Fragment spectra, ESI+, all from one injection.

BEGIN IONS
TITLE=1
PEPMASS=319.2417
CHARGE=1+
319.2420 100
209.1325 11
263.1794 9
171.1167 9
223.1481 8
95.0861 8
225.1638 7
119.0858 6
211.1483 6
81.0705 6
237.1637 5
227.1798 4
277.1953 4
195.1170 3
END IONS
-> The ion is C24H31+. It comes off at 325 s.
Fragment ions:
81.0705 C6H9+
95.0861 C7H11+
119.0858 C9H11+
171.1167 C13H15+
195.1170 C15H15+
209.1325 C16H17+
211.1483 C16H19+
223.1481 C17H19+ (C7H12 lost)
225.1638 C17H21+ (C7H10 lost)
227.1798 C17H23+ (C7H8 lost)
237.1637 C18H21+ (C6H10 lost)
263.1794 C20H23+ (C4H8 lost)
277.1953 C21H25+ (C3H6 lost)
319.2420 precursor

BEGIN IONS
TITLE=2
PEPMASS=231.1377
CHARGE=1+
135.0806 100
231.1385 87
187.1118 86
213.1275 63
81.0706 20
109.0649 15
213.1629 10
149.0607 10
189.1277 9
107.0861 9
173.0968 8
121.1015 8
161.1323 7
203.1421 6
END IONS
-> The ion is C15H19O2+. It comes off at 331 s.
Fragment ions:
81.0706 C6H9+
107.0861 C8H11+
109.0649 C7H9O+
121.1015 C9H13+
135.0806 C9H11O+ (C6H8O lost)
149.0607 C9H9O2+ (C6H10 lost)
161.1323 C12H17+ (C3H2O2 lost)
173.0968 C12H13O+ (C3H6O lost)
187.1118 C13H15O+ (C2H4O lost)
189.1277 C13H17O+ (C2H2O lost)
213.1275 C15H17O+ (H2O lost)
231.1385 precursor

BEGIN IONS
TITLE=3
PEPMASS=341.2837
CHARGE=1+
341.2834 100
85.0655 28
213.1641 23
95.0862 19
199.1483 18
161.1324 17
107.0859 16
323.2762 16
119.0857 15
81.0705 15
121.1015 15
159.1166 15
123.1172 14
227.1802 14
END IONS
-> The ion is C24H37O+. Class: Steroids and steroid derivatives. It comes off at 333 s.
Fragment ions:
81.0705 C6H9+
85.0655 C5H9O+
95.0862 C7H11+
107.0859 C8H11+
119.0857 C9H11+
121.1015 C9H13+
123.1172 C9H15+
159.1166 C12H15+
161.1324 C12H17+
199.1483 C15H19+
213.1641 C16H21+
227.1802 C17H23+
341.2834 precursor

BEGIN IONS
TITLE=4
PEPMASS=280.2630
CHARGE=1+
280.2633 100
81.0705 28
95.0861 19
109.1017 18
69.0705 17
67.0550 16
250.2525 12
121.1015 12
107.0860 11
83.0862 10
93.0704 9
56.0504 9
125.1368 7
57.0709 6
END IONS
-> The ion is C18H34NO+. It comes off at 329 s.
Fragment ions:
56.0504 C3H6N+
57.0709 C4H9+
67.0550 C5H7+
69.0705 C5H9+
81.0705 C6H9+
83.0862 C6H11+
93.0704 C7H9+
95.0861 C7H11+
107.0860 C8H11+
109.1017 C8H13+
121.1015 C9H13+
250.2525 C17H32N+ (CH2O lost)
280.2633 precursor

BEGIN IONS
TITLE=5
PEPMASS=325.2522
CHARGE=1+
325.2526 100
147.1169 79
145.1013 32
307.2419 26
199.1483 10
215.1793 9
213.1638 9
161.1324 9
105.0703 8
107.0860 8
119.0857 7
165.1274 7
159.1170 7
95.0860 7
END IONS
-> The ion is C23H33O+. It comes off at 329 s.
Fragment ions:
95.0860 C7H11+
105.0703 C8H9+
107.0860 C8H11+
119.0857 C9H11+
145.1013 C11H13+
147.1169 C11H15+
159.1170 C12H15+
161.1324 C12H17+
165.1274 C11H17O+
199.1483 C15H19+
213.1638 C16H21+
215.1793 C16H23+
307.2419 C23H31+ (H2O lost)
325.2526 precursor

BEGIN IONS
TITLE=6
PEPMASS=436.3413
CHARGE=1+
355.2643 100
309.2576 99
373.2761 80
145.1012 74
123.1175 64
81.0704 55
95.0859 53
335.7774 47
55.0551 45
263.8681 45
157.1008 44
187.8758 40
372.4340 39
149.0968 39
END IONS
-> The ion is C26H46NO4+. It comes off at 325 s.
Fragment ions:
55.0551 C4H7+
81.0704 C6H9+
95.0859 C7H11+
123.1175 C9H15+
145.1012 C11H13+
149.0968 C10H13O+
157.1008 C12H13+
309.2576 C23H33+
355.2643 C24H35O2+ (C2H11NO2 lost)

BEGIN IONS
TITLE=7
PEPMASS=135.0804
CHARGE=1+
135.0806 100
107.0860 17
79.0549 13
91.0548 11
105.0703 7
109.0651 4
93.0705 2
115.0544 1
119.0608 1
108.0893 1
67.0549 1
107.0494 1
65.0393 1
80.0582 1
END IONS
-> The ion is C9H11O+. It comes off at 330 s.
Fragment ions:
67.0549 C5H7+ (C4H4O lost)
79.0549 C6H7+ (C3H4O lost)
91.0548 C7H7+ (C2H4O lost)
93.0705 C7H9+ (C2H2O lost)
105.0703 C8H9+ (CH2O lost)
107.0494 C7H7O+ (C2H4 lost)
107.0860 C8H11+ (CO lost)
109.0651 C7H9O+ (C2H2 lost)
135.0806 precursor

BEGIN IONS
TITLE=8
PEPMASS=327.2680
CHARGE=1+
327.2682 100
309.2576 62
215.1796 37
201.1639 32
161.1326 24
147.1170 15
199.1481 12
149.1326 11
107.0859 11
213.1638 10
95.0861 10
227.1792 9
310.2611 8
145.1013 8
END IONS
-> The ion is C23H35O+. It comes off at 326 s.
Fragment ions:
95.0861 C7H11+
107.0859 C8H11+
145.1013 C11H13+
147.1170 C11H15+
149.1326 C11H17+
161.1326 C12H17+
199.1481 C15H19+
201.1639 C15H21+
213.1638 C16H21+
215.1796 C16H23+
227.1792 C17H23+
309.2576 C23H33+ (H2O lost)
327.2682 precursor
Possible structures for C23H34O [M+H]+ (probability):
7% C=C1C=CCC23CCC4C(CCC5CC(O)CCC54C)C2CCC13
6% C#CC(C)C1CCC2C3CC=C4CC(O)CCC4(C)C3CCC12C
3% CC1CC(O)CC2CCC3=C4CCC5CCCCC5C4=CCC3C12
84% none of these

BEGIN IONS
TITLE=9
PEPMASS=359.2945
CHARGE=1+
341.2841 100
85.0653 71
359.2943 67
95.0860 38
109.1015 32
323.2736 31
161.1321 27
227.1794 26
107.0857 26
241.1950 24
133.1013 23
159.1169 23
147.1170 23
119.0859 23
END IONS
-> The ion is C24H39O2+. It comes off at 333 s.
Fragment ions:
85.0653 C5H9O+
95.0860 C7H11+
107.0857 C8H11+
109.1015 C8H13+
119.0859 C9H11+
133.1013 C10H13+
147.1170 C11H15+
159.1169 C12H15+
161.1321 C12H17+
227.1794 C17H23+
241.1950 C18H25+
323.2736 C24H35+ (2 H2O lost)
341.2841 C24H37O+ (H2O lost)
359.2943 precursor
Possible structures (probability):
17% CC(CCCO)C1CCC2=C3CCC4CC(O)CCC4(C)C3CC(O)C21C as [M+H-H2O]+
7% 5beta-Cholane-3alpha,7alpha,12alpha,24-tetrol, CC(CCCO)C1CCC2C3C(O)CC4CC(O)CCC4(C)C3CC(O)C12C as [M+H-2H2O]+
76% none of these

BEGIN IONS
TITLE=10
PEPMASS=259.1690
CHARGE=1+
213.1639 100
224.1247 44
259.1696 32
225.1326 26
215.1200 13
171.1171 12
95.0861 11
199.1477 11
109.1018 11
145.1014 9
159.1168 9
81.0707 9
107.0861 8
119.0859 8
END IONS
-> The ion is C17H23O2+. It comes off at 326 s.
Fragment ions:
81.0707 C6H9+
95.0861 C7H11+
107.0861 C8H11+
109.1018 C8H13+
119.0859 C9H11+
145.1014 C11H13+
159.1168 C12H15+
171.1171 C13H15+ (C4H8O2 lost)
199.1477 C15H19+ (C2H4O2 lost)
213.1639 C16H21+ (CH2O2 lost)
259.1696 precursor

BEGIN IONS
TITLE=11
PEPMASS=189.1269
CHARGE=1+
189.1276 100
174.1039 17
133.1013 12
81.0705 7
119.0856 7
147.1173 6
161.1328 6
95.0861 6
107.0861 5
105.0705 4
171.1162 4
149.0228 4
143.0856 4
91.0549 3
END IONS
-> The ion is C13H17O+. It comes off at 328 s.
Fragment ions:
81.0705 C6H9+
91.0549 C7H7+ (C6H10O lost)
95.0861 C7H11+ (C6H6O lost)
105.0705 C8H9+ (C5H8O lost)
107.0861 C8H11+ (C5H6O lost)
119.0856 C9H11+ (C4H6O lost)
133.1013 C10H13+ (C3H4O lost)
143.0856 C11H11+ (C2H6O lost)
147.1173 C11H15+ (C2H2O lost)
161.1328 C12H17+ (CO lost)
174.1039 C12H14O+•
189.1276 precursor

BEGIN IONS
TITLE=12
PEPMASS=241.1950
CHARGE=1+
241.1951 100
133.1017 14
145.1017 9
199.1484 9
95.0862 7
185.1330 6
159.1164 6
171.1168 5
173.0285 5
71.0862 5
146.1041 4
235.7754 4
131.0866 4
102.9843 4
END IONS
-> The ion is C18H25+. It comes off at 333 s.
Fragment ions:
71.0862 C5H11+
95.0862 C7H11+
131.0866 C10H11+
133.1017 C10H13+
145.1017 C11H13+ (C7H12 lost)
159.1164 C12H15+ (C6H10 lost)
171.1168 C13H15+ (C5H10 lost)
185.1330 C14H17+ (C4H8 lost)
199.1484 C15H19+ (C3H6 lost)
241.1951 precursor
Possible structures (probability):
13% heptacyclo[7.7.1.13,15.01,12.02,7.04,13.06,11]octadecane, C1C2C3CC4CC2C2C5CC6CC(C15)C3C2(C4)C6 as [M+H]+
8% CC1=CCC2C(C)(CCC3C(C)=CCCC32C)C1=O as [M+H-H2O]+
3% CC1CC=CC23CC=CC4CCCC(C=CC12)C43 as [M+H]+
76% none of these

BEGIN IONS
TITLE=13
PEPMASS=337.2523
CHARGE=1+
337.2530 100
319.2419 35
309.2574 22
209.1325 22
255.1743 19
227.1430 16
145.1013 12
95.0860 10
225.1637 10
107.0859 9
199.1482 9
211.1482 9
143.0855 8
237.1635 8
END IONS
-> The ion is C24H33O+. It comes off at 327 s.
Fragment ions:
95.0860 C7H11+
107.0859 C8H11+
143.0855 C11H11+
145.1013 C11H13+
199.1482 C15H19+
209.1325 C16H17+
211.1482 C16H19+
225.1637 C17H21+
227.1430 C16H19O+
237.1635 C18H21+
255.1743 C18H23O+ (C6H10 lost)
309.2574 C23H33+ (CO lost)
319.2419 C24H31+ (H2O lost)
337.2530 precursor

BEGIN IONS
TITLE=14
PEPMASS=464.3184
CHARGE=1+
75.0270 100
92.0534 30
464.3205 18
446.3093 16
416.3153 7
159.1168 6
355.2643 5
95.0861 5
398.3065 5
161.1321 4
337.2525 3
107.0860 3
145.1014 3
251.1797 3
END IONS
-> C27H46NO3S+; most likely C27H45NO3S as [M+H]+. No structure assigned. Class: Steroids and steroid derivatives. It comes off at 327 s.
Fragment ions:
75.0270 C3H7S+
92.0534 C3H10NS+
95.0861 C7H11+
159.1168 C12H15+
161.1321 C12H17+
355.2643 C24H35O2+
398.3065 C26H40NO2+ (CH6OS lost)
416.3153 C26H42NO3+ (CH4S lost)
446.3093 C27H44NO2S+ (H2O lost)
464.3205 precursor
Possible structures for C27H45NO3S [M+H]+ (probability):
15% CSCCNC(=O)CCC(C)C1CCC2C3C(=O)CC4CC(O)CCC4(C)C3CCC12C (in silico)
85% none of these

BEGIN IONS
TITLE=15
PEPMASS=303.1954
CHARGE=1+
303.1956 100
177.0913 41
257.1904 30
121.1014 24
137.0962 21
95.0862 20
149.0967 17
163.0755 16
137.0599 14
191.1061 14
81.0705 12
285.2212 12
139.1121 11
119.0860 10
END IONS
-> C19H27O3+; most likely C19H26O3 as [M+H]+. No structure assigned. Class: Prenol lipids. It comes off at 331 s.
Fragment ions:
81.0705 C6H9+
95.0862 C7H11+
119.0860 C9H11+
121.1014 C9H13+
137.0599 C8H9O2+
137.0962 C9H13O+
139.1121 C9H15O+
149.0967 C10H13O+
163.0755 C10H11O2+
177.0913 C11H13O2+
191.1061 C12H15O2+
257.1904 C18H25O+ (CH2O2 lost)
303.1956 precursor
Possible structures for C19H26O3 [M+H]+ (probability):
13% CC1(C(=O)O)CCCC2(C)C3=CCC4CC3(CCC12)CC4=O
10% CC12CCCC3(COC1=O)C1CCC4CC1(CCC23)CC4=O
5% CC12CCCC3(OC1=O)C2CCC12CC(=O)C(CCC13C)C2
72% none of these

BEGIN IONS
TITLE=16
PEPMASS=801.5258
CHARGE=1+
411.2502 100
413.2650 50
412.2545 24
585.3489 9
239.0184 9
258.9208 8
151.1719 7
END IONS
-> Unassigned. It comes off at 331 s.

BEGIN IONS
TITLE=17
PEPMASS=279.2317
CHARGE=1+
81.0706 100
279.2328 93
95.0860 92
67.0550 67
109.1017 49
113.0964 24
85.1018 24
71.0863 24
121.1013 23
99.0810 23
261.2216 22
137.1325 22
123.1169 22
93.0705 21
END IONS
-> The ion is C18H31O2+. Class: Fatty Acyls. It comes off at 332 s.
Fragment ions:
67.0550 C5H7+
71.0863 C5H11+
81.0706 C6H9+
85.1018 C6H13+
93.0705 C7H9+
95.0860 C7H11+
99.0810 C6H11O+
109.1017 C8H13+
113.0964 C7H13O+
121.1013 C9H13+
123.1169 C9H15+
137.1325 C10H17+
261.2216 C18H29O+ (H2O lost)
279.2328 precursor

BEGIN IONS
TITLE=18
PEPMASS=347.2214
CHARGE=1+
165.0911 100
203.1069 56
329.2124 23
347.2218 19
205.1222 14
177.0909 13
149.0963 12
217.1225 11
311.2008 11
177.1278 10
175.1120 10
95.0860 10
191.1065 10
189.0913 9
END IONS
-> C21H31O4+; most likely C21H30O4 as [M+H]+. No structure assigned. It comes off at 330 s.
Fragment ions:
95.0860 C7H11+
149.0963 C10H13O+
165.0911 C10H13O2+
175.1120 C12H15O+
177.0909 C11H13O2+
177.1278 C12H17O+
189.0913 C12H13O2+
191.1065 C12H15O2+
203.1069 C13H15O2+
205.1222 C13H17O2+
217.1225 C14H17O2+
311.2008 C21H27O2+ (2 H2O lost)
329.2124 C21H29O3+ (H2O lost)
347.2218 precursor
Possible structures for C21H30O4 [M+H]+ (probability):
13% Cc1c(C)c2c(c(C)c1O)C=CC(C)(CCCC(C)CCC(=O)O)O2 (in silico)
87% none of these

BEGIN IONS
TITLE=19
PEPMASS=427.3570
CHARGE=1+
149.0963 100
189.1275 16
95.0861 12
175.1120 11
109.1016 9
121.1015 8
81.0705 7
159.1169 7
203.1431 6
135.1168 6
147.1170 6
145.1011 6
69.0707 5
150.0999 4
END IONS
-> The ion is C29H47O2+. Class: Prenol lipids. It comes off at 332 s.
Fragment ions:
69.0707 C5H9+
81.0705 C6H9+
95.0861 C7H11+
109.1016 C8H13+
121.1015 C9H13+
135.1168 C10H15+
145.1011 C11H13+
147.1170 C11H15+
149.0963 C10H13O+
159.1169 C12H15+
175.1120 C12H15O+
189.1275 C13H17O+
203.1431 C14H19O+

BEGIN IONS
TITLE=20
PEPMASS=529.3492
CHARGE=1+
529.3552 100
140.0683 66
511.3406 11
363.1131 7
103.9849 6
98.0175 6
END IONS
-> Not annotated. It comes off at 327 s.

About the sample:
Species: Rattus norvegicus
Acquired on: Q Exactive
Time: time point 3
Material: feces
Treatment: control diet
Latitude and longitude as deposited: 42.06 N, 87.67 W
Extract: methanol-water methanol-water (1:1)
Method: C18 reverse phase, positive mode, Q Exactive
Sleep: sleep deprivation
Strain: Sprague Dawley
Title: ONR Primary - Stool and Plasma
MassIVE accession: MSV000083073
